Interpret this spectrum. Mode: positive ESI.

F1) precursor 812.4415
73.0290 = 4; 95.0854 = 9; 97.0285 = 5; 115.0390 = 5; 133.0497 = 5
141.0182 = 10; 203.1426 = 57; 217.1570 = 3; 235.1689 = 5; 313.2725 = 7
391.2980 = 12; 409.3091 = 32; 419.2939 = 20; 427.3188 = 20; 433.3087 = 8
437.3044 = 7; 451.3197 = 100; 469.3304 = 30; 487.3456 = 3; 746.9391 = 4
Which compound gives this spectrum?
C41H66NO15+; most likely C41H62O15 as [M+NH4]+. No structure assigned. tR 416 s.
Annotated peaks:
- 469.3304 C30H45O4+
- 451.3197 C30H43O3+
- 437.3044 C29H41O3+
- 433.3087 C30H41O2+
- 419.2939 C29H39O2+
- 409.3091 C28H41O2+
- 391.2980 C28H39O+
- 313.2725 C19H37O3+
- 235.1689 C15H23O2+
- 203.1426 C14H19O+
- 141.0182 C6H5O4+
- 133.0497 C5H9O4+
- 115.0390 C5H7O3+
- 97.0285 C5H5O2+
- 95.0854 C7H11+

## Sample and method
Organism or sample type: Camellia japonica
Instrument: Orbitrap Fusion
Sample: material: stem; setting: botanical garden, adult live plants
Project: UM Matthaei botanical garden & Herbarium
Tags: Plant peptides
Repository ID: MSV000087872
